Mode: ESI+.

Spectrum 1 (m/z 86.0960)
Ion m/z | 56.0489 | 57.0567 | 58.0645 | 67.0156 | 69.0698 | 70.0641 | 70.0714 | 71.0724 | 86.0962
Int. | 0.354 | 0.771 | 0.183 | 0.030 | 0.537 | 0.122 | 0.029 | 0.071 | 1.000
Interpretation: Ion formula C5H12N+; adduct and structure open. May be an in-source fragment. Retention time: 1.8 min.
Assigned peaks: 86.0962 = precursor; 69.0698 = C5H9+ (NH3 lost); 58.0645 = C3H8N+ (C2H4 lost); 56.0489 = C3H6N+ (C2H6 lost)

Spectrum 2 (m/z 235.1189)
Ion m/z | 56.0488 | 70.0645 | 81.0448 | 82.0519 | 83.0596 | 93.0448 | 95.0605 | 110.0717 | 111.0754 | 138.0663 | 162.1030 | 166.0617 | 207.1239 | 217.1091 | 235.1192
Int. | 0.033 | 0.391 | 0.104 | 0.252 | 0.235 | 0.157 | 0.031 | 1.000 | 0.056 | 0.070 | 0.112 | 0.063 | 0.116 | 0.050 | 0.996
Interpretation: [M+H]+ of Cyclo(his-pro) (C11H14N4O2); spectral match. C(c1cnc[nH]1)C1NC(=O)C2CCCN2C1=O. Compound class: Carboxylic acids and derivatives. Retention time: 1.8 min.
Assigned peaks: 235.1192 = precursor; 217.1091 = C11H13N4O+ (H2O lost); 207.1239 = C10H15N4O+ (CO lost); 166.0617 = C7H8N3O2+ (C4H7N lost); 162.1030 = C9H12N3+ (C2H3NO2 lost); 138.0663 = C6H8N3O+ (C5H7NO lost); 110.0717 = C5H8N3+ (C6H7NO2 lost); 95.0605 = C5H7N2+ (C6H8N2O2 lost); 93.0448 = C5H5N2+ (C6H10N2O2 lost); 83.0596 = C4H7N2+ (C7H8N2O2 lost); 81.0448 = C4H5N2+ (C7H10N2O2 lost); 70.0645 = C4H8N+ (C7H7N3O2 lost); 56.0488 = C3H6N+ (C8H9N3O2 lost)

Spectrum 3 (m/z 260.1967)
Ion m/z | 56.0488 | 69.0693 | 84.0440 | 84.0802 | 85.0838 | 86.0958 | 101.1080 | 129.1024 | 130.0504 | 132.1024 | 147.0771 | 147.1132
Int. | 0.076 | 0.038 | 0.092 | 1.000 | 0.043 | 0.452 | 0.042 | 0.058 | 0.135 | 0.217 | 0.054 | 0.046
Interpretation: Ion formula C12H26N3O3+; adduct and structure open. Likely class: Carboxylic acids and derivatives. Retention time: 1.8 min.
Assigned peaks: 147.1132 = C6H15N2O2+ (C6H11NO lost); 147.0771 = C5H11N2O3+ (C7H15N lost); 132.1024 = C6H14NO2+ (C6H12N2O lost); 130.0504 = C5H8NO3+ (C7H18N2 lost); 129.1024 = C6H13N2O+ (C6H13NO2 lost); 101.1080 = C5H13N2+ (C7H13NO3 lost); 86.0958 = C5H12N+ (C7H14N2O3 lost); 84.0802 = C5H10N+ (C7H16N2O3 lost); 84.0440 = C4H6NO+ (C8H20N2O2 lost); 56.0488 = C3H6N+

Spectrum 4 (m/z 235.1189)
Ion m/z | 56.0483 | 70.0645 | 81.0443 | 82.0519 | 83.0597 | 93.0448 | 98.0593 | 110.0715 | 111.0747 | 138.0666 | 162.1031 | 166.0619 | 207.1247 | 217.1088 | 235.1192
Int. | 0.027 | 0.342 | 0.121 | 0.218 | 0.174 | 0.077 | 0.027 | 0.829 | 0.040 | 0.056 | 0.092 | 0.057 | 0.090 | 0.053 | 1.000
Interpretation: Cyclo(his-pro), C11H14N4O2, [M+H]+, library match (level 2). SMILES O=C1NC(Cc2cnc[nH]2)C(=O)N2CCCC12. Compound class: Carboxylic acids and derivatives. Retention time: 1.8 min.
Assigned peaks: 235.1192 = precursor; 217.1088 = C11H13N4O+ (H2O lost); 207.1247 = C10H15N4O+ (CO lost); 166.0619 = C7H8N3O2+ (C4H7N lost); 162.1031 = C9H12N3+ (C2H3NO2 lost); 138.0666 = C6H8N3O+ (C5H7NO lost); 110.0715 = C5H8N3+ (C6H7NO2 lost); 98.0593 = C5H8NO+ (C6H7N3O lost); 93.0448 = C5H5N2+ (C6H10N2O2 lost); 83.0597 = C4H7N2+ (C7H8N2O2 lost); 81.0443 = C4H5N2+ (C7H10N2O2 lost); 70.0645 = C4H8N+ (C7H7N3O2 lost)

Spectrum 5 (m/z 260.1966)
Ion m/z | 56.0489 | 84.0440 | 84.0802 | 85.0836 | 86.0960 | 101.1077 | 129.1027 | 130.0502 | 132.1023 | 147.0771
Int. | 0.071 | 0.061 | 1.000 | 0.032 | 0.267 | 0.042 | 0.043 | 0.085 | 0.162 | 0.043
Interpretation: Ion formula C12H26N3O3+; adduct and structure open. Likely class: Carboxylic acids and derivatives. Retention time: 1.8 min.
Assigned peaks: 147.0771 = C5H11N2O3+ (C7H15N lost); 132.1023 = C6H14NO2+ (C6H12N2O lost); 130.0502 = C5H8NO3+ (C7H18N2 lost); 129.1027 = C6H13N2O+ (C6H13NO2 lost); 101.1077 = C5H13N2+ (C7H13NO3 lost); 86.0960 = C5H12N+ (C7H14N2O3 lost); 84.0802 = C5H10N+ (C7H16N2O3 lost); 84.0440 = C4H6NO+ (C8H20N2O2 lost); 56.0489 = C3H6N+

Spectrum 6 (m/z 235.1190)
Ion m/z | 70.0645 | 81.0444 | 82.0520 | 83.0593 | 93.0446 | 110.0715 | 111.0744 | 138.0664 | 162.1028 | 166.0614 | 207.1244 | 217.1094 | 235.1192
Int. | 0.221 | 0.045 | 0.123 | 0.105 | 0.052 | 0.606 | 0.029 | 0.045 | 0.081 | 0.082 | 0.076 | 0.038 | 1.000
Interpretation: C11H14N4O2, seen as [M+H]+. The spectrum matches Cyclo(his-pro), O=C1NC(Cc2cnc[nH]2)C(=O)N2CCCC12 (MSI level 2). (Organic acids and derivatives / Carboxylic acids and derivatives). Retention time: 1.8 min.
Assigned peaks: 235.1192 = precursor; 217.1094 = C11H13N4O+ (H2O lost); 207.1244 = C10H15N4O+ (CO lost); 166.0614 = C7H8N3O2+ (C4H7N lost); 162.1028 = C9H12N3+ (C2H3NO2 lost); 138.0664 = C6H8N3O+ (C5H7NO lost); 110.0715 = C5H8N3+ (C6H7NO2 lost); 93.0446 = C5H5N2+ (C6H10N2O2 lost); 81.0444 = C4H5N2+ (C7H10N2O2 lost); 70.0645 = C4H8N+ (C7H7N3O2 lost)

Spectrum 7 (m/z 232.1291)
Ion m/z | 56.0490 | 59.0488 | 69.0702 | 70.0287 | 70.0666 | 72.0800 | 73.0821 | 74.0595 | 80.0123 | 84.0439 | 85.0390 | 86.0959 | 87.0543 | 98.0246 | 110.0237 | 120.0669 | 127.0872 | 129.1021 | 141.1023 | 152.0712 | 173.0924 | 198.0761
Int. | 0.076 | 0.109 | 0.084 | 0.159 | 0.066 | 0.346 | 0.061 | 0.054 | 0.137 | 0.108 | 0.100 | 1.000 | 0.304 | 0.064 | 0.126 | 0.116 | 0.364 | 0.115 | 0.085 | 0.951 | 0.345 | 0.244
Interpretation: Likely formula C9H17N3O4 ([M+H]+, ion C9H18N3O4+). Likely class: Carboxylic acids and derivatives. Retention time: 1.8 min.
Assigned peaks: 173.0924 = C7H13N2O3+ (C2H5NO lost); 152.0712 = C8H10NO2+ (CH8N2O2 lost); 141.1023 = C7H13N2O+ (C2H5NO3 lost); 129.1021 = C6H13N2O+ (C3H5NO3 lost); 127.0872 = C6H11N2O+ (C3H7NO3 lost); 110.0237 = C5H4NO2+ (C4H14N2O2 lost); 98.0246 = C4H4NO2+ (C5H14N2O2 lost); 86.0959 = C5H12N+ (C4H6N2O4 lost); 85.0390 = C3H5N2O+ (C6H13NO3 lost); 84.0439 = C4H6NO+ (C5H12N2O3 lost); 80.0123 = C4H2NO+ (C5H16N2O3 lost); 74.0595 = C3H8NO+ (C6H10N2O3 lost); 72.0800 = C4H10N+ (C5H8N2O4 lost); 70.0287 = C3H4NO+ (C6H14N2O3 lost); 69.0702 = C5H9+ (C4H9N3O4 lost); 59.0488 = C3H7O+ (C6H11N3O3 lost); 56.0490 = C3H6N+ (C6H12N2O4 lost)
Structure candidates for C9H17N3O4 [M+H]+, most likely first: Asn-Val, CC(C)C(NC(=O)C(N)CC(N)=O)C(=O)O, p=32%; something else, p=68%

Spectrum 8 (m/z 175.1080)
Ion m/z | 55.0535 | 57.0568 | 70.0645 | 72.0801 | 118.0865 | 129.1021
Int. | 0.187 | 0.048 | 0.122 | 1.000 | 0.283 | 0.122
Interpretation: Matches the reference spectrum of Gly-Val. Formula C7H14N2O3, ion [M+H]+, structure O=C(O)C(NC(=O)CN)C(C)C. (Organic acids and derivatives / Carboxylic acids and derivatives). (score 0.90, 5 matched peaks). Retention time: 1.9 min.
Assigned peaks: 129.1021 = C6H13N2O+ (CH2O2 lost); 118.0865 = C5H12NO2+ (piece *NC(C(=O)O)C(C)C); 72.0801 = C4H10N+ valine immonium; 55.0535 = C4H7+ (C3H8N2O3 lost)

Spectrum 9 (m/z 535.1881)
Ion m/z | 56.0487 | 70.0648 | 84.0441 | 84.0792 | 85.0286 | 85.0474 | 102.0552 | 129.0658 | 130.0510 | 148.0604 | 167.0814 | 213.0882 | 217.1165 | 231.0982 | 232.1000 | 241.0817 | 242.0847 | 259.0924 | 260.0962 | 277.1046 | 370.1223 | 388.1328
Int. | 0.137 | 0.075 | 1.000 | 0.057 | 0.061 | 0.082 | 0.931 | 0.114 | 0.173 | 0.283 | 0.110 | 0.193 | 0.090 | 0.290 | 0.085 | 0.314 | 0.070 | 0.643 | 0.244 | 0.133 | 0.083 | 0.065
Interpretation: Likely formula C20H30N4O13 ([M+H]+, ion C20H31N4O13+). Retention time: 1.9 min.
Assigned peaks: 277.1046 = C10H17N2O7+; 259.0924 = C10H15N2O6+; 241.0817 = C10H13N2O5+; 231.0982 = C9H15N2O5+; 213.0882 = C9H13N2O4+; 167.0814 = C8H11N2O2+; 148.0604 = C5H10NO4+; 130.0510 = C5H8NO3+; 129.0658 = C5H9N2O2+; 102.0552 = C4H8NO2+; 85.0286 = C4H5O2+; 84.0441 = C4H6NO+; 70.0648 = C4H8N+; 56.0487 = C3H6N+
Structure candidates for C20H30N4O13 [M+H]+, most likely first: NC(CCC(=O)O)C(=O)NC(CCC(=O)O)C(=O)NC(CCC(=O)O)C(=O)NC(CCC(=O)O)C(=O)O (in silico), p=12%; NC(CCC(=O)NC(CCC(=O)O)C(=O)NC(CCC(=O)NC(CCC(=O)O)C(=O)O)C(=O)O)C(=O)O, p=6%; NC(CCC(=O)O)C(=O)NC(CCC(=O)NC(CCC(=O)NC(CCC(=O)O)C(=O)O)C(=O)O)C(=O)O, p=3%; something else, p=79%

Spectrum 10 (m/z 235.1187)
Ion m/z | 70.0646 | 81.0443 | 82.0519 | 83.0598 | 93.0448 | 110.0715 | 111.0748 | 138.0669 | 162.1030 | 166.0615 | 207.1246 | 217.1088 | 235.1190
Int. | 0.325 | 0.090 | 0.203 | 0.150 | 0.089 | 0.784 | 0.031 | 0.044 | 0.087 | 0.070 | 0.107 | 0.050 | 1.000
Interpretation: C11H14N4O2, seen as [M+H]+. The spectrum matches Cyclo(his-pro), O=C1NC(Cc2cnc[nH]2)C(=O)N2CCCC12 (MSI level 2). Belongs to Carboxylic acids and derivatives. Retention time: 1.9 min.
Assigned peaks: 235.1190 = precursor; 217.1088 = C11H13N4O+ (H2O lost); 207.1246 = C10H15N4O+ (CO lost); 166.0615 = C7H8N3O2+ (C4H7N lost); 162.1030 = C9H12N3+ (C2H3NO2 lost); 138.0669 = C6H8N3O+ (C5H7NO lost); 110.0715 = C5H8N3+ (C6H7NO2 lost); 93.0448 = C5H5N2+ (C6H10N2O2 lost); 83.0598 = C4H7N2+ (C7H8N2O2 lost); 81.0443 = C4H5N2+ (C7H10N2O2 lost); 70.0646 = C4H8N+ (C7H7N3O2 lost)

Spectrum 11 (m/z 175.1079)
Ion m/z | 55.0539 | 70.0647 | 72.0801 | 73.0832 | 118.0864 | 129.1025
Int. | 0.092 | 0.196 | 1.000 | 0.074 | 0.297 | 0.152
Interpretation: Gly-Val, C7H14N2O3, [M+H]+, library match (level 2). SMILES CC(C)C(NC(=O)CN)C(=O)O. Class: Organic acids and derivatives > Carboxylic acids and derivatives. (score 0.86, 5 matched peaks). Retention time: 1.9 min.
Assigned peaks: 129.1025 = C6H13N2O+ (CH2O2 lost); 118.0864 = C5H12NO2+ (piece *NC(C(=O)O)C(C)C); 72.0801 = C4H10N+ valine immonium; 55.0539 = C4H7+ (C3H8N2O3 lost)

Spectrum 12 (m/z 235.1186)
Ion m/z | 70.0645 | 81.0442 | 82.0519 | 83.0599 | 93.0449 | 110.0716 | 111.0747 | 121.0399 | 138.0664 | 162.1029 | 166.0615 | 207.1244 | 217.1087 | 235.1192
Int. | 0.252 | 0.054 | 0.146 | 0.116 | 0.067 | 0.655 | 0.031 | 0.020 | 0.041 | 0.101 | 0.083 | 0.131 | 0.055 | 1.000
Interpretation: Neutral formula C11H14N4O2 ([M+H]+); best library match Cyclo(his-pro), SMILES O=C1NC(Cc2cnc[nH]2)C(=O)N2CCCC12. Compound class: Organic acids and derivatives / Carboxylic acids and derivatives. Retention time: 1.9 min.
Assigned peaks: 235.1192 = precursor; 217.1087 = C11H13N4O+ (H2O lost); 207.1244 = C10H15N4O+ (CO lost); 166.0615 = C7H8N3O2+ (C4H7N lost); 162.1029 = C9H12N3+ (C2H3NO2 lost); 138.0664 = C6H8N3O+ (C5H7NO lost); 121.0399 = C6H5N2O+ (C5H10N2O lost); 110.0716 = C5H8N3+ (C6H7NO2 lost); 93.0449 = C5H5N2+ (C6H10N2O2 lost); 83.0599 = C4H7N2+ (C7H8N2O2 lost); 81.0442 = C4H5N2+ (C7H10N2O2 lost); 70.0645 = C4H8N+ (C7H7N3O2 lost)

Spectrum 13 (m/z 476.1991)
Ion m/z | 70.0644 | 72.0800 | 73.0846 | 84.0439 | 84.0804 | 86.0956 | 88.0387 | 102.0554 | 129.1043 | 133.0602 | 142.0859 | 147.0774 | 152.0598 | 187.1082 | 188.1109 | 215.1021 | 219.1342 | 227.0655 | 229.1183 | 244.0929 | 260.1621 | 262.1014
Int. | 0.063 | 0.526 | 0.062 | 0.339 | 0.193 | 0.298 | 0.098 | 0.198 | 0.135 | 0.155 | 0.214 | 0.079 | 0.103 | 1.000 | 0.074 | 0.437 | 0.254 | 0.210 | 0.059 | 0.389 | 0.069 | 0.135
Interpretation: Likely formula C18H29N5O10 ([M+H]+, ion C18H30N5O10+). Likely class: Polypeptides. Retention time: 1.9 min.
Assigned peaks: 244.0929 = C9H14N3O5+; 229.1183 = C10H17N2O4+; 227.0655 = C7H9N5O4+•; 219.1342 = C9H19N2O4+; 215.1021 = C9H15N2O4+; 187.1082 = C8H15N2O3+; 147.0774 = C5H11N2O3+; 142.0859 = C7H12NO2+; 133.0602 = C4H9N2O3+; 102.0554 = C4H8NO2+; 88.0387 = C3H6NO2+; 86.0956 = C5H12N+; 84.0804 = C5H10N+; 84.0439 = C4H6NO+; 72.0800 = C4H10N+; 70.0644 = C4H8N+
Structure candidates for C18H29N5O10 [M+H]+, most likely first: CC(C)C(NC(=O)C(N)CC(=O)O)C(=O)NC(CCC(=O)O)C(=O)NC(CC(N)=O)C(=O)O (in silico), p=20%; something else, p=80%

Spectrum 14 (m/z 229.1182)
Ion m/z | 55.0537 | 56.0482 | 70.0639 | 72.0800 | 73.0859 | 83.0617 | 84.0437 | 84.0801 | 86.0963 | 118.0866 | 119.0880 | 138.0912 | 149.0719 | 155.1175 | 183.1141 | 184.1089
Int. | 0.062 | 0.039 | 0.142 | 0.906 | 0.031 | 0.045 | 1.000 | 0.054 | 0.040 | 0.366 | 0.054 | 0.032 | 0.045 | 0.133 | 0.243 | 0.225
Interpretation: Ion formula C10H17N2O4+; adduct and structure open. Likely class: Carboxylic acids and derivatives. Retention time: 1.9 min.
Assigned peaks: 155.1175 = C8H15N2O+ (C2H2O3 lost); 149.0719 = C8H9N2O+ (C2H8O3 lost); 118.0866 = C5H12NO2+ (C5H5NO2 lost); 84.0801 = C5H10N+ (C5H7NO4 lost); 84.0437 = C4H6NO+ (C6H11NO3 lost); 72.0800 = C4H10N+ (C6H7NO4 lost); 55.0537 = C4H7+ (C6H10N2O4 lost)
Structure candidates for C10H16N2O4 [M+H]+, most likely first: Pyroglutamylvaline, CC(C)C(NC(=O)C1CCC(=O)N1)C(=O)O, p=29%; 3-(3,6-dioxo-5-propan-2-ylpiperazin-2-yl)propanoic acid, CC(C)C1NC(=O)C(CCC(=O)O)NC1=O, p=7%; something else, p=64%

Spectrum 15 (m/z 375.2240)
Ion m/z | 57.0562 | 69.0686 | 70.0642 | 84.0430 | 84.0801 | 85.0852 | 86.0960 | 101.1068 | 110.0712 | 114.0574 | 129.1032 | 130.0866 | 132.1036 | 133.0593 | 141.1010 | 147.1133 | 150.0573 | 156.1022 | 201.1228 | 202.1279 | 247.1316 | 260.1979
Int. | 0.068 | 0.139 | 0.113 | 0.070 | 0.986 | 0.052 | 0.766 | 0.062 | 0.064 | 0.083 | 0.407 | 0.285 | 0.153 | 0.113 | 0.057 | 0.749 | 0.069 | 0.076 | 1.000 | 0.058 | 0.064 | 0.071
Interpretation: Likely formula C16H30N4O6 ([M+H]+, ion C16H31N4O6+). Likely class: Polypeptides. Retention time: 1.9 min.
Assigned peaks: 260.1979 = C12H26N3O3+ (C4H5NO3 lost); 201.1228 = C9H17N2O3+ (C7H14N2O3 lost); 156.1022 = C8H14NO2+; 147.1133 = C6H15N2O2+; 130.0866 = C6H12NO2+; 129.1032 = C6H13N2O+; 110.0712 = C5H8N3+; 101.1068 = C5H13N2+; 86.0960 = C5H12N+; 84.0801 = C5H10N+
Structure candidates for C16H30N4O6 [M+H]+, most likely first: aspartylisoleucyllysine, CCC(C)C(NC(=O)C(N)CC(=O)O)C(=O)NC(CCCCN)C(=O)O, p=43%; something else, p=57%

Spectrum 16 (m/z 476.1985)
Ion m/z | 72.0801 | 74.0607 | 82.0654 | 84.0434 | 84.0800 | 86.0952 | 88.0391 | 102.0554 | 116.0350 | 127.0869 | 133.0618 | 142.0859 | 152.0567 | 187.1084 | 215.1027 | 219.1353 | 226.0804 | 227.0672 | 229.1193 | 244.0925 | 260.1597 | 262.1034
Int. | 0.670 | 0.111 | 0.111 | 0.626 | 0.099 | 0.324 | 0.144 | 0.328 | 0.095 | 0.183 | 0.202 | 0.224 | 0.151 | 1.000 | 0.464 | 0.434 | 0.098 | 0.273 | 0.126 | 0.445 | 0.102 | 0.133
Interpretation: Likely formula C18H29N5O10 ([M+H]+, ion C18H30N5O10+). Likely class: Polypeptides. Retention time: 1.9 min.
Assigned peaks: 262.1034 = C9H16N3O6+; 260.1597 = C11H22N3O4+; 244.0925 = C9H14N3O5+; 229.1193 = C10H17N2O4+; 227.0672 = C9H11N2O5+; 219.1353 = C9H19N2O4+; 215.1027 = C9H15N2O4+; 187.1084 = C8H15N2O3+; 152.0567 = C5H6N5O+; 142.0859 = C7H12NO2+; 133.0618 = C4H9N2O3+; 127.0869 = C6H11N2O+; 116.0350 = C4H6NO3+; 102.0554 = C4H8NO2+; 88.0391 = C3H6NO2+; 84.0800 = C5H10N+; 82.0654 = C5H8N+; 74.0607 = C3H8NO+; 72.0801 = C4H10N+
Structure candidates for C18H29N5O10 [M+H]+, most likely first: CC(C)C(NC(=O)C(N)CC(=O)O)C(=O)NC(CCC(=O)O)C(=O)NC(CC(N)=O)C(=O)O (in silico), p=20%; something else, p=80%

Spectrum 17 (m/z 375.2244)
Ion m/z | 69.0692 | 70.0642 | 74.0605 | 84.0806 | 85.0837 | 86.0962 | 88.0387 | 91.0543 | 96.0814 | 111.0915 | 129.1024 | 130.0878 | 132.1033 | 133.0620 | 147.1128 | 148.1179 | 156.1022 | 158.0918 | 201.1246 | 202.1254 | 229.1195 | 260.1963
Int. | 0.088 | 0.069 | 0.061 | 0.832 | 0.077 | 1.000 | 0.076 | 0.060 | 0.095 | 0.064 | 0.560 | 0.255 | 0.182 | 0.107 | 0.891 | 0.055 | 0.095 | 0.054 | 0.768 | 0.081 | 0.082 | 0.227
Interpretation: Likely formula C16H30N4O6 ([M+H]+, ion C16H31N4O6+). Likely class: Polypeptides. Retention time: 1.9 min.
Assigned peaks: 260.1963 = C12H26N3O3+ (C4H5NO3 lost); 229.1195 = C10H17N2O4+ (C6H14N2O2 lost); 201.1246 = C9H17N2O3+ (C7H14N2O3 lost); 158.0918 = C6H12N3O2+; 156.1022 = C8H14NO2+; 147.1128 = C6H15N2O2+; 133.0620 = C4H9N2O3+; 129.1024 = C6H13N2O+; 111.0915 = C6H11N2+; 96.0814 = C6H10N+; 91.0543 = C7H7+; 88.0387 = C3H6NO2+; 86.0962 = C5H12N+; 84.0806 = C5H10N+; 74.0605 = C3H8NO+; 69.0692 = C5H9+
Structure candidates for C16H30N4O6 [M+H]+, most likely first: aspartylisoleucyllysine, CCC(C)C(NC(=O)C(N)CC(=O)O)C(=O)NC(CCCCN)C(=O)O, p=43%; something else, p=57%

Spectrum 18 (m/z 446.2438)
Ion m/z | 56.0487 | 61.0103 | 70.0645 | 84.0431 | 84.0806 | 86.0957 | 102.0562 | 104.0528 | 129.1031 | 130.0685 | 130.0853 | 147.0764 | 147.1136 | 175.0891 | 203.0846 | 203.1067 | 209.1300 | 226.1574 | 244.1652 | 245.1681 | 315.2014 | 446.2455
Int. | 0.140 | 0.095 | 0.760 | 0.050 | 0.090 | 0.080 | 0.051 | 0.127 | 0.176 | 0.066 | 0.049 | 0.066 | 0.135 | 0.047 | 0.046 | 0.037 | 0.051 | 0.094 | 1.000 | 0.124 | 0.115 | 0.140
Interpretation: Likely formula C19H35N5O5S ([M+H]+, ion C19H36N5O5S+). Likely class: Polypeptides. Retention time: 1.9 min.
Assigned peaks: 446.2455 = precursor; 244.1652 = C11H22N3O3+; 203.0846 = C8H15N2O2S+; 147.1136 = C6H15N2O2+; 147.0764 = C5H11N2O3+; 130.0685 = C6H12NS+; 129.1031 = C6H13N2O+; 104.0528 = C4H10NS+; 86.0957 = C5H12N+; 84.0806 = C5H10N+; 70.0645 = C4H8N+; 61.0103 = C2H5S+; 56.0487 = C3H6N+
Structure candidates for C19H35N5O5S [M+H]+, most likely first: CSCCC(N)C(=O)NC(C)C(=O)N1CCCC1C(=O)NC(CCCCN)C(=O)O (in silico), p=23%; something else, p=77%

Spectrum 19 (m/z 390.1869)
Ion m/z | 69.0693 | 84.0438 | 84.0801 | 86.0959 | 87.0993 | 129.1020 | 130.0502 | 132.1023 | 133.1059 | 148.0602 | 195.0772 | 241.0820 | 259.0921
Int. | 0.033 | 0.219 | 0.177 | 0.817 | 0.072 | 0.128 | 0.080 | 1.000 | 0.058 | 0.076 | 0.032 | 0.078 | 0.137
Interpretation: Likely formula C16H27N3O8 ([M+H]+, ion C16H28N3O8+). Retention time: 1.9 min.
Assigned peaks: 259.0921 = C10H15N2O6+ (C6H13NO2 lost); 241.0820 = C10H13N2O5+ (C6H15NO3 lost); 148.0602 = C5H10NO4+; 132.1023 = C6H14NO2+; 130.0502 = C5H8NO3+; 129.1020 = C6H13N2O+; 86.0959 = C5H12N+; 84.0801 = C5H10N+; 84.0438 = C4H6NO+
Structure candidates for C16H27N3O8 [M+H]+, most likely first: Glu-Glu-Ile, CCC(C)C(NC(=O)C(CCC(=O)O)NC(=O)C(N)CCC(=O)O)C(=O)O, p=30%; Glu-Glu-Leu, CC(C)CC(NC(=O)C(CCC(=O)O)NC(=O)C(N)CCC(=O)O)C(=O)O, p=10%; Glu-Ile-Glu, CCC(C)C(NC(=O)C(N)CCC(=O)O)C(=O)NC(CCC(=O)O)C(=O)O, p=3%; something else, p=57%

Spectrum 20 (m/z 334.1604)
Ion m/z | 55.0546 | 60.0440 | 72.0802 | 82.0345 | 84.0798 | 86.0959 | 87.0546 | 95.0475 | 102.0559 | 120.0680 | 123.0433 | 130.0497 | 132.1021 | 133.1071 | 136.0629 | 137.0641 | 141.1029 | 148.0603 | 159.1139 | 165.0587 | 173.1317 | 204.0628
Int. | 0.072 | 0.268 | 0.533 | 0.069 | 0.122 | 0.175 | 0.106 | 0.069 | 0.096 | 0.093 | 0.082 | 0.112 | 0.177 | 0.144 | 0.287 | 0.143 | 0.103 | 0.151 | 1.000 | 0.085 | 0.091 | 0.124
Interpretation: Likely formula C13H23N3O7 ([M+H]+, ion C13H24N3O7+). Retention time: 2.0 min.
Assigned peaks: 159.1139 = C7H15N2O2+ (C6H9NO5 lost); 148.0603 = C5H10NO4+ (C8H14N2O3 lost); 141.1029 = C7H13N2O+ (C6H11NO6 lost); 136.0629 = C7H8N2O+•; 132.1021 = C6H14NO2+; 130.0497 = C5H8NO3+; 102.0559 = C4H8NO2+; 87.0546 = C3H7N2O+; 86.0959 = C5H12N+; 72.0802 = C4H10N+; 60.0440 = C2H6NO+; 55.0546 = C4H7+
Structure candidates for C13H23N3O7 [M+H]+, most likely first: Ser-Val-Glu, CC(C)C(NC(=O)C(N)CO)C(=O)NC(CCC(=O)O)C(=O)O, p=53%; something else, p=47%

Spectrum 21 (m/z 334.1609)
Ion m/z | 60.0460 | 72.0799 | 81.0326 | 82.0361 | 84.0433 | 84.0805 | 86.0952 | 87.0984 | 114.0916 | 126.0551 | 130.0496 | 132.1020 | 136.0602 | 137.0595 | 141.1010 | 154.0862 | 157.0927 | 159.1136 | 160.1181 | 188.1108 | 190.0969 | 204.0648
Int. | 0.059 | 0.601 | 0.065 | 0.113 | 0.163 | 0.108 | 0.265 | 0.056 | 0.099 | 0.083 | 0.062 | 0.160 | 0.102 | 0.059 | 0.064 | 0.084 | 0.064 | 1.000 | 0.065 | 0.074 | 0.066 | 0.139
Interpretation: Likely formula C13H23N3O7 ([M+H]+, ion C13H24N3O7+). Likely class: Polypeptides. Retention time: 2.0 min.
Assigned peaks: 204.0648 = C11H10NO3+ (C2H14N2O4 lost); 190.0969 = C10H12N3O+ (C3H12O6 lost); 159.1136 = C7H15N2O2+ (C6H9NO5 lost); 154.0862 = C8H12NO2+ (C5H12N2O5 lost); 137.0595 = C8H9O2+ (C5H15N3O5 lost); 136.0602 = C4H10NO4+ (C9H14N2O3 lost); 132.1020 = C6H14NO2+; 130.0496 = C5H8NO3+; 126.0551 = C6H8NO2+; 114.0916 = C6H12NO+; 84.0805 = C5H10N+; 72.0799 = C4H10N+
Structure candidates for C13H23N3O7 [M+H]+, most likely first: Ser-Val-Glu, CC(C)C(NC(=O)C(N)CO)C(=O)NC(CCC(=O)O)C(=O)O, p=53%; something else, p=47%

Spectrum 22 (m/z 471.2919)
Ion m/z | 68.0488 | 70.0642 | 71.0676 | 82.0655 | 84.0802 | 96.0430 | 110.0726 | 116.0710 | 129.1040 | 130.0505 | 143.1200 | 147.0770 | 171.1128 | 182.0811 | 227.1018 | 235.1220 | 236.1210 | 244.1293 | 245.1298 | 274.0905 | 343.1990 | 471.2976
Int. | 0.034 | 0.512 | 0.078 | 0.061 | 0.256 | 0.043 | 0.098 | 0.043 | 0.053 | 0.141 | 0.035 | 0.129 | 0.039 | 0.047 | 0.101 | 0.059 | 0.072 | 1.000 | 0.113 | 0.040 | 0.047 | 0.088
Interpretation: Likely formula C21H38N6O6 ([M+H]+, ion C21H39N6O6+). Retention time: 2.0 min.
Assigned peaks: 471.2976 = precursor; 343.1990 = C15H27N4O5+ (C6H12N2O lost); 244.1293 = C10H18N3O4+; 227.1018 = C8H13N5O3+•; 182.0811 = C9H12NO3+; 147.0770 = C5H11N2O3+; 130.0505 = C5H8NO3+; 116.0710 = C5H10NO2+; 84.0802 = C5H10N+; 82.0655 = C5H8N+
Structure candidates for C21H38N6O6 [M+H]+, most likely first: CC(C)C(NC(=O)C(N)CCCCN)C(=O)N1CCCC1C(=O)NC(CCC(N)=O)C(=O)O (in silico), p=19%; something else, p=81%

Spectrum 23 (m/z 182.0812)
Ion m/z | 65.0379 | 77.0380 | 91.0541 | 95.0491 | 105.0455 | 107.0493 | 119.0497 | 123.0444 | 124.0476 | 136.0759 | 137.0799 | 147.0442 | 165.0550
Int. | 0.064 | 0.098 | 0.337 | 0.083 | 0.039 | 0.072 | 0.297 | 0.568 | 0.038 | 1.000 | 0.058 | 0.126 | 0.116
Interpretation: Putatively Tyrosine (C9H11NO3, [M+H]+): NC(Cc1ccc(O)cc1)C(=O)O. Belongs to Organic acids and derivatives > Carboxylic acids and derivatives. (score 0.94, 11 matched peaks). Retention time: 2.0 min.
Assigned peaks: 165.0550 = C9H9O3+ (NH3 lost); 147.0442 = C9H7O2+ (H2O + NH3 lost); 136.0759 = C8H10NO+ (CH2O2 lost); 123.0444 = C7H7O2+ (C2H5NO lost); 119.0497 = C8H7O+ (CH5NO2 lost); 107.0493 = C7H7O+ (C2H5NO2 lost); 95.0491 = C6H7O+ (C3H5NO2 lost); 91.0541 = C7H7+ (C2H5NO3 lost); 77.0380 = C6H5+ (C3H7NO3 lost); 65.0379 = C5H5+ (C4H7NO3 lost)

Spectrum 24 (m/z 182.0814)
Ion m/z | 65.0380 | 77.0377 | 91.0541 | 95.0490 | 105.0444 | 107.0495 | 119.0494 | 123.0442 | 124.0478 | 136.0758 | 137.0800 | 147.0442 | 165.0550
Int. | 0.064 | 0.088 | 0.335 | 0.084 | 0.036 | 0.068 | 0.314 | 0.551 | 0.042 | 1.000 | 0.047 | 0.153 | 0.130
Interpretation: Putatively Tyrosine (C9H11NO3, [M+H]+): NC(Cc1ccc(O)cc1)C(=O)O. (Carboxylic acids and derivatives). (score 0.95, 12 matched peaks). Retention time: 2.0 min.
Assigned peaks: 165.0550 = C9H9O3+ (NH3 lost); 147.0442 = C9H7O2+ (H2O + NH3 lost); 136.0758 = C8H10NO+ (CH2O2 lost); 123.0442 = C7H7O2+ (C2H5NO lost); 119.0494 = C8H7O+ (CH5NO2 lost); 107.0495 = C7H7O+ (C2H5NO2 lost); 95.0490 = C6H7O+ (C3H5NO2 lost); 91.0541 = C7H7+ (C2H5NO3 lost); 77.0377 = C6H5+ (C3H7NO3 lost); 65.0380 = C5H5+ (C4H7NO3 lost)

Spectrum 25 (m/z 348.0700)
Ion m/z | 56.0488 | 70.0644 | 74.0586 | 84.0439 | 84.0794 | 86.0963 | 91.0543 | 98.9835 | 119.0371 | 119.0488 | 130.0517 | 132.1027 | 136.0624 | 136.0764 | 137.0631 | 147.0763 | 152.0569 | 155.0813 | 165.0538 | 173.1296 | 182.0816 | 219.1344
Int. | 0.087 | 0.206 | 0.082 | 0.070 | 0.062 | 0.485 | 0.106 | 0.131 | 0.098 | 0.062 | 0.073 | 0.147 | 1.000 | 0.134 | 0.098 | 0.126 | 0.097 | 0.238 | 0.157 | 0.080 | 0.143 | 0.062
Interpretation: [M+H]+ of C10H14N5O7P: 3'-AMP, Nc1ncnc2c1ncn2C1OC(CO)C(OP(=O)(O)O)C1O, or an isomer much like it. Retention time: 2.0 min.
Assigned peaks: 155.0813 = C7H11N2O2+ (C3H4N3O5P lost); 152.0569 = C5H6N5O+ (C5H9O6P lost); 147.0763 = C5H11N2O3+; 136.0764 = C8H10NO+; 136.0624 = C5H6N5+; 98.9835 = H4O4P+; 91.0543 = C7H7+; 86.0963 = C5H12N+; 84.0439 = C4H6NO+; 70.0644 = C4H8N+; 56.0488 = C3H6N+
Structure candidates for C10H14N5O7P [M+H]+, most likely first: 2'-Adenylic acid, Nc1ncnc2c1ncn2C1OC(CO)C(O)C1OP(=O)(O)O, p=30%; 3'-AMP, Nc1ncnc2c1ncn2C1OC(CO)C(OP(=O)(O)O)C1O, p=19%; N=C1N=CN=C2N(C3OC(CO)C(O)C3O)C=NC12P(=O)(O)O, p=16%; Nc1ncnc2ncn(C3OC(CO)C(O)C3OP(=O)(O)O)c12, p=4%; N=c1ncn(P(=O)(O)O)c2c1ncn2C1OC(CO)C(O)C1O, p=3%; something else, p=28%

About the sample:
Sample origin: Pseudomonas aeruginosa
Mass spectrometer: timsTOF Pro
Method: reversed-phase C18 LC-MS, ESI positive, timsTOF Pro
Medium: LB medium
Strain: isolate ZG302383
Extract: methanol
Material: bacterial cell pellet
Time: grown to OD600 about 2
Project: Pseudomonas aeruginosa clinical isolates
